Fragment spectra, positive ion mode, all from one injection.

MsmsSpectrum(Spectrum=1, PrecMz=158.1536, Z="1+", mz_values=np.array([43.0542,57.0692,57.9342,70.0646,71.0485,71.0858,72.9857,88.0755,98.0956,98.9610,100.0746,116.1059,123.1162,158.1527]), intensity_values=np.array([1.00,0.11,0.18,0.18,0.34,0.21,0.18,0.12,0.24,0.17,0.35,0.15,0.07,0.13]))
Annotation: Ion C9H20NO+, likely [M+H]+ of C9H19NO; structure open. Confidence 0.91.
Fragment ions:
- 43.0542 C3H7+
- 57.0692 C4H9+
- 70.0646 C4H8N+ (C5H12O lost)
- 71.0485 C4H7O+ (C5H13N lost)
- 71.0858 C5H11+ (C4H9NO lost)
- 88.0755 C4H10NO+ (C5H10 lost)
- 98.0956 C6H12N+ (C3H8O lost)
- 100.0746 C5H10NO+ (C4H10 lost)
- 116.1059 C6H14NO+ (C3H6 lost)
- 123.1162 C9H15+ (H2O + NH3 lost)
- 158.1527 precursor

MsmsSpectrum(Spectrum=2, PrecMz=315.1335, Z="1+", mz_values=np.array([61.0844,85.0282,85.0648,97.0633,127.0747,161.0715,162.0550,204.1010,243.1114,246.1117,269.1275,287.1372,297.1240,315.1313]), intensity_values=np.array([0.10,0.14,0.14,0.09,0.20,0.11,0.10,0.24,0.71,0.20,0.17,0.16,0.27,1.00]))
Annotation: Ion C17H19N2O4+, likely [M+H]+ of C17H18N2O4; structure open. Confidence 0.81.
Fragment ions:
- 85.0282 C4H5O2+
- 85.0648 C5H9O+
- 127.0747 C7H11O2+
- 161.0715 C9H9N2O+
- 162.0550 C9H8NO2+
- 204.1010 C12H14NO2+
- 243.1114 C14H15N2O2+ (C3H4O2 lost)
- 246.1117 C14H16NO3+ (C3H3NO lost)
- 269.1275 C16H17N2O2+ (CH2O2 lost)
- 287.1372 C16H19N2O3+ (CO lost)
- 297.1240 C17H17N2O3+ (H2O lost)
- 315.1313 precursor

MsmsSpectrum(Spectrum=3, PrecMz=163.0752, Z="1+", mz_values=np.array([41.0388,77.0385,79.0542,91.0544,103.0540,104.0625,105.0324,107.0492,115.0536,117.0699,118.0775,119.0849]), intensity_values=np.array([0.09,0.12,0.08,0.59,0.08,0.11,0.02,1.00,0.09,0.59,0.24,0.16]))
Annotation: Composition C10H11O2+; not identified further. Confidence 1.00.
Fragment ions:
- 41.0388 C3H5+
- 77.0385 C6H5+ (C4H6O2 lost)
- 79.0542 C6H7+ (C4H4O2 lost)
- 91.0544 C7H7+ (C3H4O2 lost)
- 103.0540 C8H7+ (C2H4O2 lost)
- 104.0625 C8H8+•
- 107.0492 C7H7O+ (C3H4O lost)
- 115.0536 C9H7+ (CH4O2 lost)
- 117.0699 C9H9+ (CH2O2 lost)
- 118.0775 C9H10+•
- 119.0849 C9H11+ (CO2 lost)

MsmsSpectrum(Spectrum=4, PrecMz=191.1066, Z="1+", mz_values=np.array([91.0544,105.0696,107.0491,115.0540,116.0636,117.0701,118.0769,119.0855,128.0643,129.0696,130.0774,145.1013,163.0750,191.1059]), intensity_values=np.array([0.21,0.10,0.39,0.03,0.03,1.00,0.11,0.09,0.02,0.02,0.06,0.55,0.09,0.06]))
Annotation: Composition C12H15O2+; not identified further. May be an in-source fragment. Confidence 1.00.
Fragment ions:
- 91.0544 C7H7+
- 105.0696 C8H9+ (C4H6O2 lost)
- 107.0491 C7H7O+ (C5H8O lost)
- 117.0701 C9H9+ (C3H6O2 lost)
- 118.0769 C9H10+•
- 119.0855 C9H11+ (C3H4O2 lost)
- 145.1013 C11H13+ (CH2O2 lost)
- 163.0750 C10H11O2+ (C2H4 lost)
- 191.1059 precursor

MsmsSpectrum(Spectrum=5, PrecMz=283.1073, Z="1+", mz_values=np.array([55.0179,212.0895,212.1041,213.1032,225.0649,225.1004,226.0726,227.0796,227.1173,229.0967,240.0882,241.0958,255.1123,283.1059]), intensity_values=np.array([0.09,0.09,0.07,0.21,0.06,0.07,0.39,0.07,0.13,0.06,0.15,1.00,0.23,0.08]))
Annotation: Composition C16H15N2O3+; not identified further. Confidence 0.99.
Fragment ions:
- 55.0179 C3H3O+
- 225.0649 C13H9N2O2+ (C3H6O lost)
- 226.0726 C13H10N2O2+•
- 227.1173 C14H15N2O+ (C2O2 lost)
- 229.0967 C13H13N2O2+ (C3H2O lost)
- 240.0882 C14H12N2O2+•
- 241.0958 C14H13N2O2+ (C2H2O lost)
- 255.1123 C15H15N2O2+ (CO lost)
- 283.1059 precursor

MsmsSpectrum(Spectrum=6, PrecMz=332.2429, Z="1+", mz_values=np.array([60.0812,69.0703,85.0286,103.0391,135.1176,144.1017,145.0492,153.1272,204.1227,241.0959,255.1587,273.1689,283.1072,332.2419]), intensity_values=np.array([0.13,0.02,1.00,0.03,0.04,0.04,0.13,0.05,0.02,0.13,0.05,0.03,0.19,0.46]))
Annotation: Fragments are those of a acylcarnitine. Mass fits CAR 10:0;O, C17H33NO5, as [M+H]+. The places of the oxygens and of any double bond are not determined.
Fragment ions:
- 60.0812 C3H10N+
- 85.0286 C4H5O2+
- 144.1017 C7H14NO2+
- 145.0492 C6H9O4+
- 153.1272 C10H17O+
- 255.1587 C14H23O4+ (C3H11NO lost)
- 332.2419 precursor

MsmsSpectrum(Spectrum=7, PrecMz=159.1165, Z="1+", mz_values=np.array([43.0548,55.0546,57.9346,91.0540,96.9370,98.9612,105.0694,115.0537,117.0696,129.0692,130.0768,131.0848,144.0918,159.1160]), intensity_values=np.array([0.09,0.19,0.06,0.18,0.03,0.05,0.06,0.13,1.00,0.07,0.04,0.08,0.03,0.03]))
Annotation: Composition C12H15+; not identified further. Confidence 0.99.
Fragment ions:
- 43.0548 C3H7+
- 55.0546 C4H7+
- 91.0540 C7H7+ (C5H8 lost)
- 105.0694 C8H9+ (C4H6 lost)
- 115.0537 C9H7+ (C3H8 lost)
- 117.0696 C9H9+ (C3H6 lost)
- 129.0692 C10H9+ (C2H6 lost)
- 131.0848 C10H11+ (C2H4 lost)
- 159.1160 precursor

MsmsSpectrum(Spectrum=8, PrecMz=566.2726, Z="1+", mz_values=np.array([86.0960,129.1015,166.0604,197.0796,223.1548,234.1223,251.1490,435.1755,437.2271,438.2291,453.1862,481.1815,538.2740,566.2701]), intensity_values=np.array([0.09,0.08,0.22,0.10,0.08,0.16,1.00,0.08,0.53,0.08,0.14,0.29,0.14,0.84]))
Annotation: Ion C28H36N7O6+, likely [M+H]+ of C28H35N7O6; structure open. Class: Carboxylic acids and derivatives. Confidence 0.97.
Fragment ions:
- 86.0960 C5H12N+
- 129.1015 C6H13N2O+
- 166.0604 C7H8N3O2+
- 197.0796 C10H13O4+
- 223.1548 C11H19N4O+
- 234.1223 C12H16N3O2+
- 435.1755 C22H23N6O4+
- 437.2271 C23H29N6O3+
- 453.1862 C22H25N6O5+
- 481.1815 C23H25N6O6+ (C5H11N lost)
- 538.2740 C27H36N7O5+ (CO lost)
- 566.2701 precursor

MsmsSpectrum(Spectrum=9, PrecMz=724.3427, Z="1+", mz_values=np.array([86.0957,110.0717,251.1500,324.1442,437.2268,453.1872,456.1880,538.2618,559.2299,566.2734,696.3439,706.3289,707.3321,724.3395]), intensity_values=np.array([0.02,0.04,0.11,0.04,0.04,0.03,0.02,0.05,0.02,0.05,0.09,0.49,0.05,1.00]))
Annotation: Ion C34H46N9O9+, likely [M+H]+ of C34H45N9O9; structure open. Class: Carboxylic acids and derivatives. Confidence 0.93.
Fragment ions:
- 86.0957 C5H12N+
- 110.0717 C5H8N3+
- 251.1500 C12H19N4O2+
- 538.2618 C23H36N7O8+
- 696.3439 C33H46N9O8+ (CO lost)
- 706.3289 C34H44N9O8+ (H2O lost)
- 724.3395 precursor
Candidates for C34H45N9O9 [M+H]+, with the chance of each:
- CCC(C)C1NC(=O)C(Cc2cnc[nH]2)NC(=O)C(Cc2c[nH]c3ccccc23)NC(=O)C(CCC(=O)O)NC(=O)C(CO)NC(=O)C(C)NC1=O (in silico): 0.06
- CC(C)CC1NC(=O)C(C)NC(=O)C(CO)NC(=O)C(CCC(=O)O)NC(=O)C(Cc2c[nH]c3ccccc23)NC(=O)C(Cc2cnc[nH]2)NC1=O (in silico): 0.04
- something else: 0.90

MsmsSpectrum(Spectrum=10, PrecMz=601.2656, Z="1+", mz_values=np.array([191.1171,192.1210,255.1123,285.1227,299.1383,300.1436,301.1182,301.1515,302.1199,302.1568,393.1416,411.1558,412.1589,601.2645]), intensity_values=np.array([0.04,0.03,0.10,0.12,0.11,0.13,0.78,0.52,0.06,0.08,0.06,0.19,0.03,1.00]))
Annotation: Ion C33H37N4O7+, likely [M+H]+ of C33H36N4O7; structure open. Class: Tetrapyrroles and derivatives. Confidence 0.93.
Fragment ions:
- 191.1171 C11H15N2O+
- 255.1123 C15H15N2O2+
- 285.1227 C16H17N2O3+
- 299.1383 C17H19N2O3+
- 300.1436 C14H22NO6+
- 301.1182 C16H17N2O4+
- 393.1416 C22H21N2O5+
- 411.1558 C22H23N2O6+
- 601.2645 precursor

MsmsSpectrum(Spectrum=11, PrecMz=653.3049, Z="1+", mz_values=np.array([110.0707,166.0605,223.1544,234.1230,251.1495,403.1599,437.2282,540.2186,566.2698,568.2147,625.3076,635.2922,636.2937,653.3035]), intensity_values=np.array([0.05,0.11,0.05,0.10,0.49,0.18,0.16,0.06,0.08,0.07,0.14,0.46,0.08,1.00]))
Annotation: Ion C31H41N8O8+, likely [M+H]+ of C31H40N8O8; structure open. Class: Carboxylic acids and derivatives. Confidence 0.99.
Fragment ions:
- 110.0707 C5H8N3+
- 166.0605 C7H8N3O2+
- 234.1230 C12H16N3O2+
- 540.2186 C25H30N7O7+
- 566.2698 C28H36N7O6+ (C3H5NO2 lost)
- 568.2147 C26H30N7O8+ (C5H11N lost)
- 625.3076 C30H41N8O7+ (CO lost)
- 635.2922 C31H39N8O7+ (H2O lost)
- 653.3035 precursor
Candidates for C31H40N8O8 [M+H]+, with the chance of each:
- CCC(C)C1NC(=O)C(Cc2cnc[nH]2)NC(=O)C(Cc2c[nH]c3ccccc23)NC(=O)C(CCC(=O)O)NC(=O)C(CO)NC1=O (in silico): 0.11
- CC(C)CC1NC(=O)C(Cc2cnc[nH]2)NC(=O)C(Cc2c[nH]c3ccccc23)NC(=O)C(CCC(=O)O)NC(=O)C(CO)NC1=O (in silico): 0.05
- something else: 0.84

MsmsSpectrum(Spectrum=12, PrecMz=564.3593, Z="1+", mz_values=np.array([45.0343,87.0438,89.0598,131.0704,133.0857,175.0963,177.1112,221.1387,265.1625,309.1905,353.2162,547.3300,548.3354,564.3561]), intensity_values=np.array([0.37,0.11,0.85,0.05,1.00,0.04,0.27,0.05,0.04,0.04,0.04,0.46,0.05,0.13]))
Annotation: C24H50O13, [M+NH4]+: dodecaethylene glycol or an isomer (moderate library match). OCCOCCOCCOCCOCCOCCOCCOCCOCCOCCOCCOCCO. Class: Organic oxygen compounds / Organooxygen compounds.
Fragment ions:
- 87.0438 C4H7O2+
- 89.0598 C4H9O2+
- 131.0704 C6H11O3+
- 133.0857 C6H13O3+
- 175.0963 C8H15O4+
- 177.1112 C8H17O4+
- 221.1387 C10H21O5+
- 309.1905 C14H29O7+
- 547.3300 C24H51O13+ (NH3 lost)
- 564.3561 precursor

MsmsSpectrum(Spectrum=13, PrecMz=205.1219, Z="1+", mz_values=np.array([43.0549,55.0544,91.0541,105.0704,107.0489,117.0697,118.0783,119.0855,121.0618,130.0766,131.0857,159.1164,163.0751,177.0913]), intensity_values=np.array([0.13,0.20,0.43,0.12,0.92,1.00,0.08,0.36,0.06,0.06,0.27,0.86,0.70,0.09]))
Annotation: Composition C13H17O2+; not identified further. Class: Phenylpropanoic acids. Confidence 1.00.
Fragment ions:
- 43.0549 C3H7+
- 55.0544 C4H7+
- 91.0541 C7H7+
- 105.0704 C8H9+
- 107.0489 C7H7O+ (C6H10O lost)
- 117.0697 C9H9+ (C4H8O2 lost)
- 119.0855 C9H11+ (C4H6O2 lost)
- 131.0857 C10H11+ (C3H6O2 lost)
- 159.1164 C12H15+ (CH2O2 lost)
- 163.0751 C10H11O2+ (C3H6 lost)
- 177.0913 C11H13O2+ (C2H4 lost)

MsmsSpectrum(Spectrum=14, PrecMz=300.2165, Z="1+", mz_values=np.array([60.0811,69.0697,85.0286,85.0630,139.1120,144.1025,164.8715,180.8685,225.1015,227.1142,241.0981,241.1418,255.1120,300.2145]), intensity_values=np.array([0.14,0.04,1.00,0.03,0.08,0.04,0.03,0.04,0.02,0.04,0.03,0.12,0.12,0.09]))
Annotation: Level 3: CAR 9:1 | C16H29NO4 | [M+H]+.
Fragment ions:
- 60.0811 C3H10N+
- 85.0286 C4H5O2+
- 139.1120 C9H15O+
- 241.1418 C13H21O4+ (C3H9N lost)
- 300.2145 precursor

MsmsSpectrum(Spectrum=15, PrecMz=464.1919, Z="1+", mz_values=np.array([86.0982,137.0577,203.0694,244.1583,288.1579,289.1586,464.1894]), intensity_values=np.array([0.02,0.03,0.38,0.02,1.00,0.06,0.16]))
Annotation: Ion C23H30NO9+, likely [M+H]+ of C23H29NO9; structure open. Class: Organooxygen compounds. Confidence 0.97.
Fragment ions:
- 203.0694 C12H11O3+
- 288.1579 C17H22NO3+
- 464.1894 precursor
Candidates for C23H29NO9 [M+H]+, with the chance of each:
- COc1cc(C=CC=CC(=O)N2CCCCC2)ccc1OC1OC(C(=O)O)C(O)C(O)C1O (in silico): 0.21
- COc1ccc(C=CC=CC(=O)N2CCCCC2)cc1OC1OC(C(=O)O)C(O)C(O)C1O (in silico): 0.03
- something else: 0.76

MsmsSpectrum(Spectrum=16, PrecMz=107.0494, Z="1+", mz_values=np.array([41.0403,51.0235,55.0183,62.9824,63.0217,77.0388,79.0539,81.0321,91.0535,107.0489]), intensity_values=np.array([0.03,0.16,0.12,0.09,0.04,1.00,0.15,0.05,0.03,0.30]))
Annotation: Composition C7H7O+; not identified further. Confidence 1.00.
Fragment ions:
- 51.0235 C4H3+ (C3H4O lost)
- 55.0183 C3H3O+ (C4H4 lost)
- 77.0388 C6H5+ (CH2O lost)
- 79.0539 C6H7+ (CO lost)
- 107.0489 precursor

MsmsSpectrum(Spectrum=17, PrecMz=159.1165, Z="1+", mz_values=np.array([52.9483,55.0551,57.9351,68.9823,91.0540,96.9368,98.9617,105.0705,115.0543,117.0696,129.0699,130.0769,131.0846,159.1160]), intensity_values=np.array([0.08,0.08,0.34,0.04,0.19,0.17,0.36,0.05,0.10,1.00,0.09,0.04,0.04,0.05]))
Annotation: Composition C12H15+; not identified further. This ion alone may not settle the call. Confidence 0.98.
Fragment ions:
- 55.0551 C4H7+
- 91.0540 C7H7+ (C5H8 lost)
- 105.0705 C8H9+ (C4H6 lost)
- 115.0543 C9H7+ (C3H8 lost)
- 117.0696 C9H9+ (C3H6 lost)
- 129.0699 C10H9+ (C2H6 lost)
- 131.0846 C10H11+ (C2H4 lost)
- 159.1160 precursor

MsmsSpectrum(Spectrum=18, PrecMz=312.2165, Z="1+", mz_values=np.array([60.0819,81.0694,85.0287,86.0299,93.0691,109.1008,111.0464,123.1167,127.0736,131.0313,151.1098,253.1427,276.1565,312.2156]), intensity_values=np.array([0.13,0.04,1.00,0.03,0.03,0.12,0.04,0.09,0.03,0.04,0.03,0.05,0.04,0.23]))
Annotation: CAR 10:2, C17H29NO4, [M+H]+; acylcarnitine by its class-specific fragments.
Fragment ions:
- 85.0287 C4H5O2+
- 109.1008 C8H13+
- 123.1167 C9H15+
- 253.1427 C14H21O4+ (C3H9N lost)
- 312.2156 precursor

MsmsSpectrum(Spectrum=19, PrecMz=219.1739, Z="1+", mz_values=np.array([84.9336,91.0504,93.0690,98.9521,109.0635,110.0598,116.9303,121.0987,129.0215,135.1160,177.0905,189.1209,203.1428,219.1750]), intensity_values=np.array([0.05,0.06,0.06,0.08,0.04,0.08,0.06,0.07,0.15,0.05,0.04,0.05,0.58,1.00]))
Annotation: Composition C15H23O+; not identified further. Confidence 0.99.
Fragment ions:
- 93.0690 C7H9+
- 135.1160 C10H15+ (C5H8O lost)
- 203.1428 C14H19O+ (CH4 lost)
- 219.1750 precursor
Candidates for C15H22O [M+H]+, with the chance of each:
- beta-Sinensal, C=CC(=C)CCC=C(C)CCC=C(C)C=O: 0.08
- 2-[1-methyl-2,4-bis(prop-1-en-2-yl)cyclohexyl]ethenone, C=C(C)C1CCC(C)(C=C=O)C(C(=C)C)C1: 0.05
- Nootkatone, C=C(C)C1CCC2=CC(=O)CC(C)C2(C)C1: 0.03
- something else: 0.84

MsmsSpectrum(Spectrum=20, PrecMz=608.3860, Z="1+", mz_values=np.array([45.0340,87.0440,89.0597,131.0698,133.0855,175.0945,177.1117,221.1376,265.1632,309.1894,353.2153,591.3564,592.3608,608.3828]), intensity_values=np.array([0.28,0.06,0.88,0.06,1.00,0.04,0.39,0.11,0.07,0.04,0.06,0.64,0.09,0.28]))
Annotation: C26H54O14, [M+NH4]+: HO-PEG13-OH or an isomer (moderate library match). OCCOCCOCCOCCOCCOCCOCCOCCOCCOCCOCCOCCOCCO.
Fragment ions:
- 87.0440 C4H7O2+
- 89.0597 C4H9O2+
- 133.0855 C6H13O3+
- 177.1117 C8H17O4+
- 221.1376 C10H21O5+
- 265.1632 C12H25O6+
- 608.3828 precursor

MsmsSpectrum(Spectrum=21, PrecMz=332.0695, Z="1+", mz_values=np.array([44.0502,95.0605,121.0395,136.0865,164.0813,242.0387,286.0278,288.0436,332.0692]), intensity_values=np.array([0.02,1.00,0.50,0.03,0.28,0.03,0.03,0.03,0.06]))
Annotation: Piroxicam, CN1C(C(=O)Nc2ccccn2)=C(O)c2ccccc2S1(=O)=O; C15H13N3O4S, [M+H]+. No standard was run. Class: Benzothiazines. Confidence 0.97.
Fragment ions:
- 95.0605 C5H7N2+ (*Nc1ccccn1)
- 121.0395 C6H5N2O+ (*C(=O)Nc1ccccn1)
- 164.0813 C8H10N3O+
- 332.0692 precursor
Candidates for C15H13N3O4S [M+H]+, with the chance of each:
- Piroxicam, CN1C(C(=O)Nc2ccccn2)=C(O)c2ccccc2S1(=O)=O: 0.97
- something else: 0.03

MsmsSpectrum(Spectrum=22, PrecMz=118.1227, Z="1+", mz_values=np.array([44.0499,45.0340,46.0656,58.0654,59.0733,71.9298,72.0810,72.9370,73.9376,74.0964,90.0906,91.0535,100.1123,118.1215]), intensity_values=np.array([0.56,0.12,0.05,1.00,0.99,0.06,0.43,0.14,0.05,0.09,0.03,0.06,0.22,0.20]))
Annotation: Formula C6H15NO, ion [M+H]+. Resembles N,N-Diethylethanolamine (CCN(CC)CCO) but not peak for peak; possibly an isomer. Class: Organonitrogen compounds. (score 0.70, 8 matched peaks).
Fragment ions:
- 44.0499 C2H6N+ (C4H10O lost)
- 45.0340 C2H5O+ (C4H11N lost)
- 46.0656 C2H8N+ (C4H8O lost)
- 58.0654 C3H8N+ (C3H8O lost)
- 72.0810 C4H10N+ (C2H6O lost)
- 74.0964 C4H12N+ (C2H4O lost)
- 100.1123 C6H14N+ (H2O lost)
- 118.1215 precursor

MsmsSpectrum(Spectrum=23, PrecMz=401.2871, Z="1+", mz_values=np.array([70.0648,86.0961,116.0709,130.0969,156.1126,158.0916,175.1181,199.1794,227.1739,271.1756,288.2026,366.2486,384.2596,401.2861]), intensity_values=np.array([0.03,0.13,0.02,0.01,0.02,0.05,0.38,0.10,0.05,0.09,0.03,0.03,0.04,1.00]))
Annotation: [M+H]+ of C18H36N6O4: isoleucylleucylarginine, CCC(C)C(N)C(=O)NC(CC(C)C)C(=O)NC(CCCN=C(N)N)C(=O)O, or an isomer much like it. Class: Polypeptides. Confidence 0.96.
Fragment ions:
- 70.0648 C4H8N+
- 86.0961 C5H12N+
- 116.0709 C5H10NO2+
- 156.1126 C7H14N3O+
- 158.0916 C6H12N3O2+
- 175.1181 C6H15N4O2+
- 199.1794 C11H23N2O+
- 271.1756 C12H23N4O3+
- 288.2026 C12H26N5O3+
- 366.2486 C18H32N5O3+ (H2O + NH3 lost)
- 384.2596 C18H34N5O4+ (NH3 lost)
- 401.2861 precursor
Candidates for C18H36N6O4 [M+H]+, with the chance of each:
- leucylleucylarginine, CC(C)CC(N)C(=O)NC(CC(C)C)C(=O)NC(CCCN=C(N)N)C(=O)O: 0.30
- isoleucylleucylarginine, CCC(C)C(N)C(=O)NC(CC(C)C)C(=O)NC(CCCN=C(N)N)C(=O)O: 0.04
- leucylisoleucylarginine, CCC(C)C(NC(=O)C(N)CC(C)C)C(=O)NC(CCCN=C(N)N)C(=O)O: 0.03
- something else: 0.63

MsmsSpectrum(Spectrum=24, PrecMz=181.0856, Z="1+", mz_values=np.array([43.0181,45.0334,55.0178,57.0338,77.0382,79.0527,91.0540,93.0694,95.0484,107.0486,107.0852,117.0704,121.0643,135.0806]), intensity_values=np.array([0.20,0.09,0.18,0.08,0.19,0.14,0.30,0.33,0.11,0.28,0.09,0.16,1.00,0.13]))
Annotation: Composition C10H13O3+; not identified further. Confidence 1.00.
Fragment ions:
- 43.0181 C2H3O+
- 45.0334 C2H5O+
- 55.0178 C3H3O+
- 57.0338 C3H5O+
- 77.0382 C6H5+
- 91.0540 C7H7+ (C3H6O3 lost)
- 93.0694 C7H9+ (C3H4O3 lost)
- 95.0484 C6H7O+ (C4H6O2 lost)
- 107.0486 C7H7O+ (C3H6O2 lost)
- 107.0852 C8H11+ (C2H2O3 lost)
- 117.0704 C9H9+ (CH2O2 + H2O lost)
- 121.0643 C8H9O+ (C2H4O2 lost)
- 135.0806 C9H11O+ (CH2O2 lost)

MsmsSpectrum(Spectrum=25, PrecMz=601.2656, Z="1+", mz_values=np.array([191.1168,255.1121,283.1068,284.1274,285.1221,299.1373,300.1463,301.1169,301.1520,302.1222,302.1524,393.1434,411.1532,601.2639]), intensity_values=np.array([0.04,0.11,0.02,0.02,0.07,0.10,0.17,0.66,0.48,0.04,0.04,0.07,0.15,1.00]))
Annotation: Ion C33H37N4O7+, likely [M+H]+ of C33H36N4O7; structure open. Class: Tetrapyrroles and derivatives. Confidence 0.94.
Fragment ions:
- 191.1168 C11H15N2O+
- 255.1121 C15H15N2O2+
- 285.1221 C16H17N2O3+
- 299.1373 C17H19N2O3+
- 300.1463 C17H20N2O3+•
- 301.1169 C16H17N2O4+
- 301.1520 C14H23NO6+•
- 302.1524 C21H20NO+
- 393.1434 C22H21N2O5+
- 411.1532 C22H23N2O6+
- 601.2639 precursor

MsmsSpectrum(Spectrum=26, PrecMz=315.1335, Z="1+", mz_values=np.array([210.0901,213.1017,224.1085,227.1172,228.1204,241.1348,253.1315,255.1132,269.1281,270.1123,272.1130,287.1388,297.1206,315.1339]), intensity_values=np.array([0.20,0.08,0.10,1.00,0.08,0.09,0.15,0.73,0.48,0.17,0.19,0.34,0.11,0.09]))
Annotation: Ion C17H19N2O4+, likely [M+H]+ of C17H18N2O4; structure open. Confidence 0.94.
Fragment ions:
- 210.0901 C14H12NO+
- 213.1017 C13H13N2O+
- 227.1172 C14H15N2O+ (C3H4O3 lost)
- 255.1132 C15H15N2O2+ (C2H4O2 lost)
- 269.1281 C16H17N2O2+ (CH2O2 lost)
- 270.1123 C16H16NO3+ (CH3NO lost)
- 287.1388 C16H19N2O3+ (CO lost)
- 315.1339 precursor
Candidates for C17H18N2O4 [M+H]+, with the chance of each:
- C=CC1=C(C)C(=O)NC1=Cc1[nH]c(C=O)c(CCC(=O)O)c1C: 0.18
- C=CC1=C(C)C(=Cc2[nH]c(C=O)c(CCC(=O)O)c2C)NC1=O: 0.09
- something else: 0.73

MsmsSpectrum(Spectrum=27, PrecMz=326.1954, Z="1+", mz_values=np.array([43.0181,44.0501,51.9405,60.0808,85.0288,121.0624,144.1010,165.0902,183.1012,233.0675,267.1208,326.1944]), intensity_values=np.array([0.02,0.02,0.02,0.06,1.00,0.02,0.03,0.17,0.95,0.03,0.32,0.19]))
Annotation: acylcarnitine; CAR 10:3;O; C17H27NO5; [M+H]+.
Fragment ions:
- 60.0808 C3H10N+
- 85.0288 C4H5O2+
- 165.0902 C10H13O2+
- 183.1012 C10H15O3+
- 267.1208 C14H19O5+ (C3H9N lost)
- 326.1944 precursor

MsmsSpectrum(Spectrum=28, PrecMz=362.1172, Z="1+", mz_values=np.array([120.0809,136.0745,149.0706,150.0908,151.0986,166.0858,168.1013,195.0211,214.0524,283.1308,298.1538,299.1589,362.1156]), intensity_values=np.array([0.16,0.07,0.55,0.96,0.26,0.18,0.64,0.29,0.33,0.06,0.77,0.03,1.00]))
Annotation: Level 3: C17H19N3O4S | [M+H]+ | Omeprazole sulfone or isomer | COc1ccc2[nH]c(S(=O)(=O)Cc3ncc(C)c(OC)c3C)nc2c1. (Benzimidazoles).
Fragment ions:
- 120.0809 C8H10N+
- 136.0745 C8H10NO+
- 149.0706 C8H9N2O+
- 150.0908 C9H12NO+
- 151.0986 C9H13NO+•
- 166.0858 C9H12NO2+
- 168.1013 C9H14NO2+
- 195.0211 C8H7N2O2S+
- 214.0524 C9H12NO3S+
- 298.1538 C17H20N3O2+ (O2S lost)
- 362.1156 precursor

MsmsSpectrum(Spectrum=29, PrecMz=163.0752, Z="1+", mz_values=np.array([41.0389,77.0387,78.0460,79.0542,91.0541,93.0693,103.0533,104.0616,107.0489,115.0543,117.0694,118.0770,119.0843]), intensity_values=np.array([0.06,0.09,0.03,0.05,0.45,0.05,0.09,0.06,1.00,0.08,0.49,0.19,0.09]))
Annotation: Composition C10H11O2+; not identified further. Confidence 1.00.
Fragment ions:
- 41.0389 C3H5+
- 77.0387 C6H5+ (C4H6O2 lost)
- 79.0542 C6H7+ (C4H4O2 lost)
- 91.0541 C7H7+ (C3H4O2 lost)
- 93.0693 C7H9+ (C3H2O2 lost)
- 103.0533 C8H7+ (C2H4O2 lost)
- 107.0489 C7H7O+ (C3H4O lost)
- 115.0543 C9H7+ (CH4O2 lost)
- 117.0694 C9H9+ (CH2O2 lost)
- 118.0770 C9H10+•
- 119.0843 C9H11+ (CO2 lost)

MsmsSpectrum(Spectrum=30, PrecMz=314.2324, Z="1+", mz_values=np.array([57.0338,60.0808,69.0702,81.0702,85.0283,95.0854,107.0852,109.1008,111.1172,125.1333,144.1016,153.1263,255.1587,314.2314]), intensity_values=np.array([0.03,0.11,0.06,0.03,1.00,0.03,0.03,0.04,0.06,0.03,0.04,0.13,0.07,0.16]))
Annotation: CAR 10:1, C17H31NO4, [M+H]+; acylcarnitine by its class-specific fragments.
Fragment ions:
- 60.0808 C3H10N+
- 69.0702 C5H9+
- 85.0283 C4H5O2+
- 109.1008 C8H13+
- 111.1172 C8H15+
- 144.1016 C7H14NO2+
- 153.1263 C10H17O+
- 255.1587 C14H23O4+ (C3H9N lost)
- 314.2314 precursor

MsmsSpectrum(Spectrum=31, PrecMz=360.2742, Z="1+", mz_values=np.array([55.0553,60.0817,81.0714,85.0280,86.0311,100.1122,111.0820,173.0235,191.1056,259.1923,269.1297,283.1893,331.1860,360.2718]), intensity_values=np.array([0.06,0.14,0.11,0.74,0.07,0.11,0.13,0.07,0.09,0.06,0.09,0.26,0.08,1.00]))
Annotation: acylcarnitine; CAR 12:0;O; C19H37NO5; [M+H]+. Only the carbons, unsaturation and extra oxygens of the chain are known.
Fragment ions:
- 85.0280 C4H5O2+
- 100.1122 C6H14N+
- 191.1056 C12H15O2+
- 283.1893 C16H27O4+ (C3H11NO lost)
- 360.2718 precursor

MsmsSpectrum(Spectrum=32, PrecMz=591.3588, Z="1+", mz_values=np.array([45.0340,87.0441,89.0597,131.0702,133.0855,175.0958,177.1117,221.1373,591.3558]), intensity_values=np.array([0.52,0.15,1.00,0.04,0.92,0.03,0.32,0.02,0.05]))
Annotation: Tentative: HO-PEG13-OH (C26H54O14, [M+H]+), OCCOCCOCCOCCOCCOCCOCCOCCOCCOCCOCCOCCOCCO, or a close isomer. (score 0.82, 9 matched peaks).
Fragment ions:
- 87.0441 C4H7O2+
- 89.0597 C4H9O2+
- 131.0702 C6H11O3+
- 133.0855 C6H13O3+
- 175.0958 C8H15O4+
- 177.1117 C8H17O4+
- 221.1373 C10H21O5+
- 591.3558 precursor

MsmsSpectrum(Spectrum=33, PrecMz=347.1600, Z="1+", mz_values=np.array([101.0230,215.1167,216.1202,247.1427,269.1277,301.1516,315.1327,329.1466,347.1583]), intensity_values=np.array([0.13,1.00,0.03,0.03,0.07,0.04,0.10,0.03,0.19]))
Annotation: Ion C18H23N2O5+, likely [M+H]+ of C18H22N2O5; structure open. Confidence 0.90.
Fragment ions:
- 101.0230 C4H5O3+
- 215.1167 C13H15N2O+
- 269.1277 C16H17N2O2+ (C2H6O3 lost)
- 315.1327 C17H19N2O4+ (CH4O lost)
- 347.1583 precursor

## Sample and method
Source: Homo sapiens
Mass spectrometer: 6545 Q-TOF LC/MS
Study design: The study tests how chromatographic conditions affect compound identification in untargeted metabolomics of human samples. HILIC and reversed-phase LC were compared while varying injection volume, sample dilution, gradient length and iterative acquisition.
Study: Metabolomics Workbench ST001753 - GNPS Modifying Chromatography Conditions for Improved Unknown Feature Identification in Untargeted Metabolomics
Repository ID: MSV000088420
